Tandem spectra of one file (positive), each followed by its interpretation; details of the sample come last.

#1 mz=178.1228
picco 58.9958 int. 1; picco 76.0223 int. 4; picco 88.0221 int. 1; picco 117.0702 int. 2; picco 118.0655 int. 9 = C8H8N+ (C3H8O lost); picco 118.9677 int. 3; picco 119.0734 int. 10 = C8H9N+•; picco 134.0966 int. 62 = C9H12N+ (C2H4O lost); picco 162.0913 int. 2; picco 178.1228 int. 100 = precursor
Identity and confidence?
Ion C11H16NO+, likely [M+H]+ of C11H15NO; structure open. Collision energy 27.5.

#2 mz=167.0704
picco 78.0472 int. 18; picco 79.0549 int. 4 = C6H7+ (C3H4O3 lost); picco 81.0706 int. 2; picco 93.0706 int. 2; picco 95.0498 int. 2 = C6H7O+ (C3H4O2 lost); picco 95.0861 int. 1; picco 106.0418 int. 9 = C7H6O+•; picco 107.0496 int. 2 = C7H7O+ (C2H4O2 lost); picco 107.0860 int. 1; picco 109.0285 int. 1; picco 122.0367 int. 2; picco 123.0443 int. 30 = C7H7O2+ (C2H4O lost); picco 124.0523 int. 7 = C7H8O2+•; picco 134.0364 int. 2; picco 135.0441 int. 1 = C8H7O2+ (CH4O lost); picco 151.0391 int. 5 = C8H7O3+ (CH4 lost); picco 152.0469 int. 6 = C8H8O3+•; picco 167.0704 int. 100 = precursor
Which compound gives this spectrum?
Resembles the [M+H]+ spectrum of 4-Allylpyrocatechol (C=CCc1ccc(O)c(O)c1, m/z 151.0754); the precursor differs by +O. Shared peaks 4, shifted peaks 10. That gives C9H10O3 ([M+H]+). The scaffold is a hypothesis. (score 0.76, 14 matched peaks). Collision energy 27.5.

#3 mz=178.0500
picco 91.0548 int. 1; picco 94.0656 int. 2 = C6H8N+ (C3O3 lost); picco 95.0498 int. 1; picco 104.0499 int. 7 = C7H6N+ (C2H2O3 lost); picco 115.0546 int. 1; picco 118.0656 int. 1; picco 122.0605 int. 2 = C7H8NO+ (C2O2 lost); picco 132.0446 int. 26 = C8H6NO+ (CH2O2 lost); picco 132.0808 int. 3; picco 137.0596 int. 1; picco 142.0650 int. 1; picco 146.0368 int. 2; picco 147.0445 int. 1; picco 160.0393 int. 1; picco 160.0759 int. 6; picco 178.0499 int. 100 = precursor
What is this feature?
Ion C9H8NO3+, likely [M+H]+ of C9H7NO3; structure open. Collision energy 27.5.

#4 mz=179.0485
picco 58.9959 int. 32 = C2H3S+; picco 76.0223 int. 100 = C2H6NS+; picco 86.9905 int. 6 = C3H3OS+ (C2H8N2O2 lost); picco 88.0222 int. 3 = C3H6NS+ (C2H5NO3 lost); picco 116.0168 int. 24 = C4H6NOS+ (CH5NO2 lost); picco 144.0115 int. 8; picco 162.0220 int. 10
Which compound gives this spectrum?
Neutral formula C5H10N2O3S ([M+H]+); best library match Cys-gly, SMILES NC(CS)C(O)=NCC(=O)O. Compound class: Organic acids and derivatives / Carboxylic acids and derivatives. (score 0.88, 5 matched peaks). Collision energy 27.5.

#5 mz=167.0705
picco 53.0394 int. 1 = C4H5+; picco 67.0549 int. 2 = C5H7+; picco 78.0471 int. 18 = C6H6+•; picco 79.0549 int. 7 = C6H7+ (C3H4O3 lost); picco 81.0706 int. 3 = C6H9+ (C3H2O3 lost); picco 93.0706 int. 3 = C7H9+ (C2H2O3 lost); picco 95.0497 int. 3 = C6H7O+ (C3H4O2 lost); picco 106.0418 int. 8 = C7H6O+•; picco 107.0497 int. 4 = C7H7O+ (C2H4O2 lost); picco 107.0860 int. 2; picco 121.1015 int. 3; picco 122.0366 int. 2; picco 123.0443 int. 29 = C7H7O2+ (C2H4O lost); picco 124.0523 int. 8 = C7H8O2+•; picco 134.0361 int. 2; picco 151.0392 int. 5 = C8H7O3+ (CH4 lost); picco 152.0469 int. 6 = C8H8O3+•; picco 167.0704 int. 100 = precursor
What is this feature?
Composition C9H11O3+; not identified further. Collision energy 27.5.
Structure candidates for C9H12O4 [M+H-H2O]+, most likely first: COc1cc(CO)cc(OC)c1O, p=29%; other, p=71%

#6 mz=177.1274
picco 67.0551 int. 23 = C5H7+; picco 79.0549 int. 31 = C6H7+ (C6H10O lost); picco 81.0706 int. 38 = C6H9+ (C6H8O lost); picco 91.0548 int. 39 = C7H7+ (C5H10O lost); picco 93.0705 int. 50 = C7H9+ (C5H8O lost); picco 95.0861 int. 11 = C7H11+ (C5H6O lost); picco 98.9847 int. 19; picco 105.0703 int. 21 = C8H9+ (C4H8O lost); picco 107.0859 int. 20 = C8H11+ (C4H6O lost); picco 117.0339 int. 16; picco 117.0702 int. 22 = C9H9+ (C3H8O lost); picco 121.1015 int. 13 = C9H13+ (C3H4O lost); picco 131.0858 int. 27 = C10H11+ (C2H6O lost); picco 133.1014 int. 29 = C10H13+ (C2H4O lost); picco 145.0286 int. 18; picco 149.1325 int. 17 = C11H17+ (CO lost); picco 159.1170 int. 50 = C12H15+ (H2O lost); picco 177.1275 int. 100 = precursor
What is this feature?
Composition C12H17O+; not identified further. Collision energy 27.5.

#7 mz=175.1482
picco 55.0552 int. 8 = C4H7+; picco 69.0707 int. 26 = C5H9+; picco 81.0706 int. 7 = C6H9+ (C7H10 lost); picco 83.0862 int. 5 = C6H11+ (C7H8 lost); picco 91.0548 int. 11 = C7H7+ (C6H12 lost); picco 93.0704 int. 5 = C7H9+ (C6H10 lost); picco 95.0862 int. 7 = C7H11+ (C6H8 lost); picco 105.0703 int. 32 = C8H9+ (C5H10 lost); picco 107.0858 int. 6 = C8H11+ (C5H8 lost); picco 117.0699 int. 4 = C9H9+ (C4H10 lost); picco 119.0858 int. 93 = C9H11+ (C4H8 lost); picco 121.1014 int. 4 = C9H13+ (C4H6 lost); picco 131.0853 int. 4 = C10H11+ (C3H8 lost); picco 133.1013 int. 77 = C10H13+ (C3H6 lost); picco 145.1011 int. 7 = C11H13+ (C2H6 lost); picco 147.1169 int. 14 = C11H15+ (C2H4 lost); picco 160.1248 int. 4; picco 175.1482 int. 100 = precursor
What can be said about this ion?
Composition C13H19+; not identified further. Collision energy 27.5.
Structure candidates for C13H20O [M+H-H2O]+, most likely first: 2,5,5-trimethyl-1,3,6,7-tetrahydronaphthalen-2-ol, CC1(O)CC=C2C(=CCCC2(C)C)C1, p=12%; CC1=CC2=CC(O)CC(C)(C)C2CC1 (in silico), p=3%; other, p=85%

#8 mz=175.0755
picco 69.0708 int. 15; picco 81.0706 int. 8; picco 91.0549 int. 45 = C7H7+ (C4H4O2 lost); picco 98.9847 int. 34; picco 104.0625 int. 21 = C8H8+•; picco 105.0704 int. 30 = C8H9+ (C3H2O2 lost); picco 115.0546 int. 37 = C9H7+ (C2H4O2 lost); picco 117.0703 int. 19 = C9H9+ (C2H2O2 lost); picco 119.0859 int. 100 = C9H11+ (C2O2 lost); picco 128.0623 int. 11 = C10H8+•; picco 129.0701 int. 13 = C10H9+ (CH2O2 lost); picco 131.0495 int. 7 = C9H7O+ (C2H4O lost); picco 132.0572 int. 43 = C9H8O+•; picco 133.1013 int. 60; picco 147.0806 int. 35 = C10H11O+ (CO lost); picco 147.1168 int. 11; picco 160.0520 int. 29 = C10H8O2+•; picco 175.0755 int. 73 = precursor
Annotation?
Composition C11H11O2+; not identified further. Collision energy 27.5.

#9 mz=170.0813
picco 55.0187 int. 2; picco 79.0549 int. 7 = C6H7+ (C2H5NO3 lost); picco 81.0580 int. 2; picco 81.0706 int. 9 = C6H9+ (C2H3NO3 lost); picco 82.0658 int. 3; picco 86.0970 int. 2; picco 93.0580 int. 2; picco 96.0813 int. 23 = C6H10N+ (C2H2O3 lost); picco 106.0656 int. 6 = C7H8N+ (CH2O2 + H2O lost); picco 107.0495 int. 2; picco 110.0605 int. 59 = C6H8NO+ (C2H4O2 lost); picco 124.0760 int. 100 = C7H10NO+ (CH2O2 lost); picco 128.0623 int. 2; picco 134.0606 int. 3; picco 143.0859 int. 2; picco 152.0707 int. 51 = C8H10NO2+ (H2O lost); picco 156.0936 int. 6; picco 170.0814 int. 31 = precursor
Best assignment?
Composition C8H12NO3+; not identified further. Collision energy 27.5.

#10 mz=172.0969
picco 55.0551 int. 29 = C4H7+; picco 72.9379 int. 27; picco 79.0550 int. 8 = C6H7+ (C2H7NO3 lost); picco 81.0706 int. 34 = C6H9+ (C2H5NO3 lost); picco 83.0498 int. 10 = C5H7O+ (C3H7NO2 lost); picco 83.0862 int. 14 = C6H11+ (C2H3NO3 lost); picco 90.9483 int. 21; picco 98.0971 int. 8 = C6H12N+ (C2H2O3 lost); picco 108.0812 int. 10 = C7H10N+ (CH2O2 + H2O lost); picco 109.0652 int. 27 = C7H9O+ (CH5NO2 lost); picco 111.0445 int. 10 = C6H7O2+ (C2H7NO lost); picco 126.0916 int. 100 = C7H12NO+ (CH2O2 lost); picco 127.0757 int. 14 = C7H11O2+ (CH3NO lost); picco 131.0858 int. 12; picco 149.9612 int. 8; picco 154.0862 int. 21 = C8H12NO2+ (H2O lost); picco 155.0704 int. 13 = C8H11O3+ (NH3 lost); picco 172.0971 int. 11 = precursor
Annotation?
Ion C8H14NO3+, likely [M+H]+ of C8H13NO3; structure open. Collision energy 27.5.

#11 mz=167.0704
picco 53.0394 int. 4 = C4H5+; picco 55.0187 int. 1 = C3H3O+; picco 55.0552 int. 2 = C4H7+; picco 67.0552 int. 2 = C5H7+; picco 78.0472 int. 2; picco 79.0550 int. 15 = C6H7+ (C3H4O3 lost); picco 81.0705 int. 4 = C6H9+ (C3H2O3 lost); picco 83.0499 int. 3 = C5H7O+ (C4H4O2 lost); picco 91.0548 int. 14 = C7H7+ (C2H4O3 lost); picco 93.0705 int. 20 = C7H9+ (C2H2O3 lost); picco 95.0496 int. 4 = C6H7O+ (C3H4O2 lost); picco 105.0451 int. 2; picco 107.0495 int. 2 = C7H7O+ (C2H4O2 lost); picco 121.0291 int. 3 = C7H5O2+ (C2H6O lost); picco 121.0651 int. 14 = C8H9O+ (CH2O2 lost); picco 123.0443 int. 5 = C7H7O2+ (C2H4O lost); picco 149.0599 int. 12 = C9H9O2+ (H2O lost); picco 167.0704 int. 100 = precursor
What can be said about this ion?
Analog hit: Terrein | CCCC1CC(=O)C(=O)C1=O | [M+H]+ | delta +12.0000 | +C. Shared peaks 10, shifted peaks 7. Formula C9H10O3, [M+H]+. The scaffold is a hypothesis. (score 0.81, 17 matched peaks). Collision energy 27.5.

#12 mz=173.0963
picco 55.0551 int. 8 = C4H7+; picco 72.9379 int. 6; picco 83.0499 int. 9 = C5H7O+ (C7H6 lost); picco 91.0549 int. 10 = C7H7+ (C5H6O lost); picco 105.0704 int. 20 = C8H9+ (C4H4O lost); picco 111.0444 int. 9; picco 115.0546 int. 14 = C9H7+ (C3H6O lost); picco 117.0702 int. 20 = C9H9+ (C3H4O lost); picco 129.0700 int. 10 = C10H9+ (C2H4O lost); picco 130.0779 int. 12 = C10H10+•; picco 131.0857 int. 27 = C10H11+ (C2H2O lost); picco 143.0858 int. 14 = C11H11+ (CH2O lost); picco 145.0650 int. 16 = C10H9O+ (C2H4 lost); picco 145.1013 int. 56 = C11H13+ (CO lost); picco 155.0856 int. 26 = C12H11+ (H2O lost); picco 158.0728 int. 62 = C11H10O+•; picco 158.1089 int. 12; picco 173.0963 int. 100 = precursor
What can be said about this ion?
Composition C12H13O+; not identified further. Collision energy 27.5.

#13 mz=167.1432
picco 55.0551 int. 83 = C4H7+; picco 67.0551 int. 26 = C5H7+; picco 69.0707 int. 41 = C5H9+ (C6H10O lost); picco 79.0549 int. 36 = C6H7+ (C5H12O lost); picco 81.0706 int. 63 = C6H9+ (C5H10O lost); picco 83.0499 int. 82 = C5H7O+ (C6H12 lost); picco 83.0862 int. 41 = C6H11+ (C5H8O lost); picco 93.0705 int. 64 = C7H9+ (C4H10O lost); picco 95.0860 int. 21 = C7H11+ (C4H8O lost); picco 105.0703 int. 22 = C8H9+ (C3H10O lost); picco 107.0860 int. 52 = C8H11+ (C3H8O lost); picco 109.1017 int. 27 = C8H13+ (C3H6O lost); picco 111.0808 int. 31 = C7H11O+ (C4H8 lost); picco 121.1015 int. 100 = C9H13+ (C2H6O lost); picco 123.1171 int. 24 = C9H15+ (C2H4O lost); picco 125.0963 int. 20 = C8H13O+ (C3H6 lost); picco 139.1119 int. 19 = C9H15O+ (C2H4 lost); picco 167.1432 int. 50 = precursor
Identity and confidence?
Ion C11H19O+, likely [M+H]+ of C11H18O; structure open. Collision energy 27.5.

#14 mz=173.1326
picco 55.0552 int. 3; picco 67.0551 int. 3; picco 79.0550 int. 5 = C6H7+ (C7H10 lost); picco 81.0705 int. 4 = C6H9+ (C7H8 lost); picco 83.0498 int. 3; picco 91.0548 int. 19 = C7H7+ (C6H10 lost); picco 93.0704 int. 3; picco 105.0704 int. 10 = C8H9+ (C5H8 lost); picco 111.0445 int. 4; picco 117.0703 int. 16 = C9H9+ (C4H8 lost); picco 119.0859 int. 4 = C9H11+ (C4H6 lost); picco 129.0701 int. 7 = C10H9+ (C3H8 lost); picco 131.0857 int. 100 = C10H11+ (C3H6 lost); picco 143.0856 int. 3; picco 144.0937 int. 2; picco 145.1013 int. 19 = C11H13+ (C2H4 lost); picco 158.1090 int. 5; picco 173.1328 int. 73 = precursor
Which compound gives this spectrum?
Composition C13H17+; not identified further. Collision energy 27.5.

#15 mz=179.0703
picco 55.0187 int. 32 = C3H3O+; picco 81.0706 int. 14 = C6H9+ (C4H2O3 lost); picco 91.0549 int. 58 = C7H7+ (C3H4O3 lost); picco 95.0861 int. 21 = C7H11+ (C3O3 lost); picco 105.0703 int. 34 = C8H9+ (C2H2O3 lost); picco 107.0860 int. 45 = C8H11+ (C2O3 lost); picco 109.0653 int. 15 = C7H9O+ (C3H2O2 lost); picco 119.0495 int. 68 = C8H7O+ (C2H4O2 lost); picco 121.1015 int. 35; picco 123.0808 int. 19 = C8H11O+ (C2O2 lost); picco 133.0650 int. 22 = C9H9O+ (CH2O2 lost); picco 135.1170 int. 23; picco 137.0963 int. 14; picco 137.1325 int. 14; picco 146.0362 int. 13 = C9H6O2+•; picco 147.0442 int. 100 = C9H7O2+ (CH4O lost); picco 161.0599 int. 52 = C10H9O2+ (H2O lost); picco 179.0707 int. 37 = precursor
Identity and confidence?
Ion C10H11O3+, likely [M+H]+ of C10H10O3; structure open. Collision energy 27.5.
Structure candidates for C10H10O3 [M+H]+, most likely first: Coniferyl aldehyde, COc1cc(C=CC=O)ccc1O, p=11%; 7-methoxy-2H-chromen-8-ol, COc1ccc2c(c1O)OCC=C2, p=6%; 3-(3-hydroxy-4-methoxyphenyl)prop-2-enal, COc1ccc(C=CC=O)cc1O, p=3%; other, p=80%

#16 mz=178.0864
picco 104.0500 int. 7 = C7H6N+ (C3H6O2 lost); picco 115.0546 int. 7 = C9H7+ (CH5NO2 lost); picco 117.0578 int. 3; picco 118.0655 int. 9 = C8H8N+ (C2H4O2 lost); picco 132.0446 int. 43 = C8H6NO+ (C2H6O lost); picco 132.0810 int. 40 = C9H10N+ (CH2O2 lost); picco 142.0653 int. 13 = C10H8N+ (2 H2O lost); picco 146.0369 int. 2; picco 160.0759 int. 100 = C10H10NO+ (H2O lost); picco 161.0792 int. 2; picco 178.0850 int. 7 = precursor
Identity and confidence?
Ion C10H12NO2+, likely [M+H]+ of C10H11NO2; structure open. Collision energy 27.5.
Structure candidates for C10H11NO2 [M+H]+, most likely first: 3-(2-hydroxyethyl)-1,3-dihydroindol-2-one, O=C1Nc2ccccc2C1CCO, p=9%; 3-hydroxy-1,3,4,5-tetrahydro-1-benzazepin-2-one, O=C1Nc2ccccc2CCC1O, p=8%; 3a-Hydroxyfuroindoline, OC12CCOC1Nc1ccccc12, p=4%; CC1c2ccccc2NC(=O)C1O (in silico), p=3%; other, p=76%

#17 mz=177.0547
picco 79.0550 int. 19 = C6H7+ (C4H2O3 lost); picco 89.0393 int. 19 = C7H5+ (C3H4O3 lost); picco 91.0549 int. 23 = C7H7+ (C3H2O3 lost); picco 93.0704 int. 26 = C7H9+ (C3O3 lost); picco 95.0862 int. 16; picco 98.9846 int. 16; picco 103.0548 int. 33 = C8H7+ (C2H2O3 lost); picco 105.0704 int. 45 = C8H9+ (C2O3 lost); picco 107.0860 int. 31; picco 117.0339 int. 32 = C8H5O+ (C2H4O2 lost); picco 121.0651 int. 27 = C8H9O+ (C2O2 lost); picco 121.1015 int. 48; picco 131.0494 int. 100 = C9H7O+ (CH2O2 lost); picco 133.0650 int. 39 = C9H9O+ (CO2 lost); picco 145.0285 int. 32 = C9H5O2+ (CH4O lost); picco 149.0599 int. 49 = C9H9O2+ (CO lost); picco 159.0443 int. 90 = C10H7O2+ (H2O lost); picco 177.0548 int. 94 = precursor
What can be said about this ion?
Composition C10H9O3+; not identified further. Collision energy 27.5.

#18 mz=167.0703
picco 55.0551 int. 18 = C4H7+; picco 69.0343 int. 5 = C4H5O+ (C5H6O2 lost); picco 78.0471 int. 18 = C6H6+•; picco 79.0550 int. 10 = C6H7+ (C3H4O3 lost); picco 81.0706 int. 7 = C6H9+ (C3H2O3 lost); picco 83.0498 int. 19 = C5H7O+ (C4H4O2 lost); picco 83.0862 int. 8 = C6H11+ (C3O3 lost); picco 93.0705 int. 9 = C7H9+ (C2H2O3 lost); picco 106.0417 int. 9 = C7H6O+•; picco 107.0495 int. 5 = C7H7O+ (C2H4O2 lost); picco 107.0859 int. 9; picco 111.0808 int. 7 = C7H11O+ (C2O2 lost); picco 121.1015 int. 8; picco 123.0443 int. 29 = C7H7O2+ (C2H4O lost); picco 124.0523 int. 8 = C7H8O2+•; picco 151.0392 int. 7 = C8H7O3+ (CH4 lost); picco 152.0469 int. 6 = C8H8O3+•; picco 167.0704 int. 100 = precursor
Which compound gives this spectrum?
Composition C9H11O3+; not identified further. Collision energy 27.5.
Structure candidates for C9H12O4 [M+H-H2O]+, most likely first: COc1cc(CO)cc(OC)c1O, p=28%; other, p=72%

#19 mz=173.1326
picco 55.0552 int. 2; picco 67.0552 int. 3; picco 79.0549 int. 4; picco 81.0707 int. 4 = C6H9+ (C7H8 lost); picco 91.0548 int. 18 = C7H7+ (C6H10 lost); picco 93.0704 int. 3; picco 105.0704 int. 10 = C8H9+ (C5H8 lost); picco 116.0624 int. 2; picco 117.0703 int. 16 = C9H9+ (C4H8 lost); picco 119.0859 int. 4 = C9H11+ (C4H6 lost); picco 129.0702 int. 5 = C10H9+ (C3H8 lost); picco 130.0779 int. 3; picco 131.0857 int. 100 = C10H11+ (C3H6 lost); picco 143.0857 int. 2; picco 144.0935 int. 3; picco 145.1013 int. 19 = C11H13+ (C2H4 lost); picco 158.1096 int. 2; picco 173.1327 int. 71 = precursor
Which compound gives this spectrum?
Composition C13H17+; not identified further. Collision energy 27.5.

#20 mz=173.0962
picco 55.0551 int. 14 = C4H7+; picco 72.9379 int. 9; picco 83.0499 int. 12 = C5H7O+ (C7H6 lost); picco 91.0548 int. 10 = C7H7+ (C5H6O lost); picco 101.0602 int. 8; picco 105.0703 int. 18 = C8H9+ (C4H4O lost); picco 111.0444 int. 14; picco 117.0702 int. 15 = C9H9+ (C3H4O lost); picco 129.0701 int. 12 = C10H9+ (C2H4O lost); picco 130.0779 int. 12 = C10H10+•; picco 131.0857 int. 31 = C10H11+ (C2H2O lost); picco 143.0856 int. 15 = C11H11+ (CH2O lost); picco 145.0648 int. 16 = C10H9O+ (C2H4 lost); picco 145.1012 int. 59 = C11H13+ (CO lost); picco 155.0855 int. 20 = C12H11+ (H2O lost); picco 158.0728 int. 56 = C11H10O+•; picco 158.1090 int. 18; picco 173.0963 int. 100 = precursor
What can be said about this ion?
Composition C12H13O+; not identified further. Collision energy 27.5.

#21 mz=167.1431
picco 55.0551 int. 95 = C4H7+; picco 59.0500 int. 12 = C3H7O+; picco 67.0551 int. 14 = C5H7+; picco 69.0343 int. 21 = C4H5O+ (C7H14 lost); picco 69.0706 int. 9 = C5H9+ (C6H10O lost); picco 70.0659 int. 9; picco 81.0705 int. 12 = C6H9+ (C5H10O lost); picco 83.0498 int. 100 = C5H7O+ (C6H12 lost); picco 83.0862 int. 35 = C6H11+ (C5H8O lost); picco 85.0654 int. 10 = C5H9O+ (C6H10 lost); picco 93.0703 int. 9 = C7H9+ (C4H10O lost); picco 97.1019 int. 11 = C7H13+ (C4H6O lost); picco 107.0859 int. 11 = C8H11+ (C3H8O lost); picco 109.1014 int. 22 = C8H13+ (C3H6O lost); picco 111.0808 int. 25 = C7H11O+ (C4H8 lost); picco 121.1015 int. 10 = C9H13+ (C2H6O lost); picco 125.0964 int. 15 = C8H13O+ (C3H6 lost); picco 167.1431 int. 40 = precursor
Which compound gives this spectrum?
Ion C11H19O+, likely [M+H]+ of C11H18O; structure open. Collision energy 27.5.

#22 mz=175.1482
picco 55.0551 int. 11 = C4H7+; picco 69.0707 int. 21 = C5H9+; picco 79.0551 int. 5 = C6H7+ (C7H12 lost); picco 81.0706 int. 17 = C6H9+ (C7H10 lost); picco 83.0864 int. 4; picco 91.0548 int. 17 = C7H7+ (C6H12 lost); picco 93.0704 int. 8 = C7H9+ (C6H10 lost); picco 95.0862 int. 12 = C7H11+ (C6H8 lost); picco 105.0704 int. 46 = C8H9+ (C5H10 lost); picco 107.0859 int. 10 = C8H11+ (C5H8 lost); picco 117.0704 int. 6 = C9H9+ (C4H10 lost); picco 119.0859 int. 100 = C9H11+ (C4H8 lost); picco 131.0855 int. 8 = C10H11+ (C3H8 lost); picco 133.1014 int. 94 = C10H13+ (C3H6 lost); picco 145.1013 int. 9 = C11H13+ (C2H6 lost); picco 147.1169 int. 16 = C11H15+ (C2H4 lost); picco 160.1249 int. 4; picco 175.1483 int. 94 = precursor
What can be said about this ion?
Composition C13H19+; not identified further. Collision energy 27.5.
Structure candidates for C13H20O [M+H-H2O]+, most likely first: 2,5,5-trimethyl-1,3,6,7-tetrahydronaphthalen-2-ol, CC1(O)CC=C2C(=CCCC2(C)C)C1, p=12%; CC1=CC2=CC(O)CC(C)(C)C2CC1 (in silico), p=3%; other, p=85%

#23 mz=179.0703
picco 67.0552 int. 5 = C5H7+; picco 79.0549 int. 5 = C6H7+; picco 81.0705 int. 6 = C6H9+ (C4H2O3 lost); picco 91.0549 int. 38 = C7H7+ (C3H4O3 lost); picco 93.0704 int. 7 = C7H9+ (C3H2O3 lost); picco 95.0498 int. 5 = C6H7O+ (C4H4O2 lost); picco 95.0862 int. 6 = C7H11+ (C3O3 lost); picco 105.0704 int. 14 = C8H9+ (C2H2O3 lost); picco 119.0495 int. 71 = C8H7O+ (C2H4O2 lost); picco 119.0859 int. 4; picco 123.0448 int. 5 = C7H7O2+ (C3H4O lost); picco 123.0805 int. 5 = C8H11O+ (C2O2 lost); picco 133.0648 int. 5 = C9H9O+ (CH2O2 lost); picco 133.1015 int. 5; picco 147.0442 int. 100 = C9H7O2+ (CH4O lost); picco 151.0754 int. 10 = C9H11O2+ (CO lost); picco 161.0598 int. 5 = C10H9O2+ (H2O lost); picco 179.0703 int. 15 = precursor
What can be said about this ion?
Composition C10H11O3+; not identified further. Collision energy 27.5.

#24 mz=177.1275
picco 55.0552 int. 29 = C4H7+; picco 69.0707 int. 38 = C5H9+; picco 79.0550 int. 63 = C6H7+ (C6H10O lost); picco 81.0706 int. 50 = C6H9+ (C6H8O lost); picco 89.0392 int. 32 = C7H5+ (C5H12O lost); picco 91.0549 int. 67 = C7H7+ (C5H10O lost); picco 93.0705 int. 100 = C7H9+ (C5H8O lost); picco 98.9848 int. 31; picco 105.0704 int. 49 = C8H9+ (C4H8O lost); picco 107.0860 int. 75 = C8H11+ (C4H6O lost); picco 117.0339 int. 49; picco 117.0703 int. 37 = C9H9+ (C3H8O lost); picco 121.1015 int. 48 = C9H13+ (C3H4O lost); picco 131.0857 int. 50 = C10H11+ (C2H6O lost); picco 145.0285 int. 63; picco 149.0598 int. 30; picco 159.1169 int. 40 = C12H15+ (H2O lost); picco 177.1276 int. 81 = precursor
What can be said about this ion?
Composition C12H17O+; not identified further. Collision energy 27.5.

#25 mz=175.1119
picco 57.0344 int. 19 = C3H5O+; picco 67.0551 int. 12 = C5H7+; picco 69.0707 int. 10 = C5H9+; picco 91.0548 int. 28 = C7H7+ (C5H8O lost); picco 95.0498 int. 10 = C6H7O+ (C6H8 lost); picco 98.9847 int. 56; picco 105.0703 int. 43 = C8H9+ (C4H6O lost); picco 107.0496 int. 9 = C7H7O+ (C5H8 lost); picco 119.0859 int. 100 = C9H11+ (C3H4O lost); picco 129.0700 int. 10 = C10H9+ (C2H6O lost); picco 133.0650 int. 28 = C9H9O+ (C3H6 lost); picco 133.1013 int. 50 = C10H13+ (C2H2O lost); picco 142.0778 int. 10 = C11H10+•; picco 145.0650 int. 11 = C10H9O+ (C2H6 lost); picco 146.0727 int. 34 = C10H10O+•; picco 147.0805 int. 74 = C10H11O+ (C2H4 lost); picco 147.1169 int. 20 = C11H15+ (CO lost); picco 175.1119 int. 96 = precursor
Which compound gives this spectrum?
Composition C12H15O+; not identified further. Collision energy 27.5.

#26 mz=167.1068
picco 55.0551 int. 34 = C4H7+; picco 67.0551 int. 14 = C5H7+; picco 69.0707 int. 43 = C5H9+ (C5H6O2 lost); picco 79.0549 int. 35 = C6H7+ (C4H8O2 lost); picco 81.0706 int. 27 = C6H9+ (C4H6O2 lost); picco 83.0498 int. 28 = C5H7O+ (C5H8O lost); picco 83.0863 int. 14 = C6H11+ (C4H4O2 lost); picco 91.0548 int. 16 = C7H7+ (C3H8O2 lost); picco 93.0705 int. 88 = C7H9+ (C3H6O2 lost); picco 95.0861 int. 19 = C7H11+ (C3H4O2 lost); picco 97.0655 int. 14 = C6H9O+ (C4H6O lost); picco 105.0704 int. 23 = C8H9+ (C2H6O2 lost); picco 107.0860 int. 26 = C8H11+ (C2H4O2 lost); picco 109.1015 int. 10 = C8H13+ (C2H2O2 lost); picco 121.1015 int. 100 = C9H13+ (CH2O2 lost); picco 123.0444 int. 16 = C7H7O2+ (C3H8 lost); picco 149.0962 int. 18 = C10H13O+ (H2O lost); picco 167.1068 int. 31 = precursor
Identity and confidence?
Ion C10H15O2+, likely [M+H]+ of C10H14O2; structure open. Collision energy 27.5.
Structure candidates for C10H14O2 [M+H]+, most likely first: Nepetalactone, CC1=COC(=O)C2C(C)CCC12, p=8%; 3-propan-2-ylidene-5-prop-1-en-2-yloxolan-2-one, C=C(C)C1CC(=C(C)C)C(=O)O1, p=8%; Mintlactone, CC1=C2CCC(C)CC2OC1=O, p=4%; 2,4-dimethyl-3-(2-methylprop-1-enyl)-2H-furan-5-one, CC(C)=CC1=C(C)C(=O)OC1C, p=4%; other, p=76%

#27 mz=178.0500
picco 53.0394 int. 1; picco 67.0550 int. 1; picco 94.0657 int. 2 = C6H8N+ (C3O3 lost); picco 95.0496 int. 1; picco 104.0499 int. 7 = C7H6N+ (C2H2O3 lost); picco 122.0605 int. 2 = C7H8NO+ (C2O2 lost); picco 132.0446 int. 24 = C8H6NO+ (CH2O2 lost); picco 134.0963 int. 1; picco 160.0394 int. 1; picco 178.0500 int. 100 = precursor
Which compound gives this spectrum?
Ion C9H8NO3+, likely [M+H]+ of C9H7NO3; structure open. Collision energy 27.5.

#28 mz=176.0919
picco 70.0659 int. 99 = C4H8N+; picco 71.0499 int. 100 = C4H7O+; picco 88.0763 int. 46 = C4H10NO+ (C3H4O3 lost); picco 91.0547 int. 5; picco 98.9848 int. 7; picco 105.0704 int. 5; picco 106.0733 int. 4; picco 107.0496 int. 5; picco 116.9722 int. 4; picco 117.0338 int. 6; picco 117.0549 int. 7 = C5H9O3+ (C2H5NO lost); picco 120.0891 int. 9; picco 130.0655 int. 14; picco 130.0864 int. 55 = C6H12NO2+ (CH2O2 lost); picco 134.0813 int. 24 = C5H12NO3+ (C2H2O lost); picco 134.1045 int. 7; picco 145.0286 int. 8; picco 149.0599 int. 4
Identity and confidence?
Ion C7H14NO4+, likely [M+H]+ of C7H13NO4; structure open. Collision energy 27.5.
Structure candidates for C7H13NO4 [M+H]+, most likely first: 5-acetamido-2-hydroxypentanoic acid, CC(=O)NCCCC(O)C(=O)O, p=14%; 2-acetamido-5-hydroxypentanoic acid, CC(=O)NC(CCCO)C(=O)O (in silico), p=8%; other, p=78%

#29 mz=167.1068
picco 55.0551 int. 34 = C4H7+; picco 67.0551 int. 14 = C5H7+; picco 69.0707 int. 43 = C5H9+ (C5H6O2 lost); picco 79.0549 int. 35 = C6H7+ (C4H8O2 lost); picco 81.0706 int. 27 = C6H9+ (C4H6O2 lost); picco 83.0498 int. 28 = C5H7O+ (C5H8O lost); picco 83.0863 int. 14 = C6H11+ (C4H4O2 lost); picco 91.0548 int. 16 = C7H7+ (C3H8O2 lost); picco 93.0705 int. 88 = C7H9+ (C3H6O2 lost); picco 95.0861 int. 19 = C7H11+ (C3H4O2 lost); picco 97.0655 int. 14 = C6H9O+ (C4H6O lost); picco 105.0704 int. 23 = C8H9+ (C2H6O2 lost); picco 107.0860 int. 26 = C8H11+ (C2H4O2 lost); picco 109.1015 int. 10 = C8H13+ (C2H2O2 lost); picco 121.1015 int. 100 = C9H13+ (CH2O2 lost); picco 123.0444 int. 16 = C7H7O2+ (C3H8 lost); picco 149.0962 int. 18 = C10H13O+ (H2O lost); picco 167.1068 int. 31 = precursor
What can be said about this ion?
Ion C10H15O2+, likely [M+H]+ of C10H14O2; structure open. Collision energy 27.5.
Structure candidates for C10H14O2 [M+H]+, most likely first: Nepetalactone, CC1=COC(=O)C2C(C)CCC12, p=8%; 3-propan-2-ylidene-5-prop-1-en-2-yloxolan-2-one, C=C(C)C1CC(=C(C)C)C(=O)O1, p=8%; Mintlactone, CC1=C2CCC(C)CC2OC1=O, p=4%; 2,4-dimethyl-3-(2-methylprop-1-enyl)-2H-furan-5-one, CC(C)=CC1=C(C)C(=O)OC1C, p=4%; other, p=76%

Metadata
Source given for the study: Bletilla striata
Acquired on: Q Exactive
Study: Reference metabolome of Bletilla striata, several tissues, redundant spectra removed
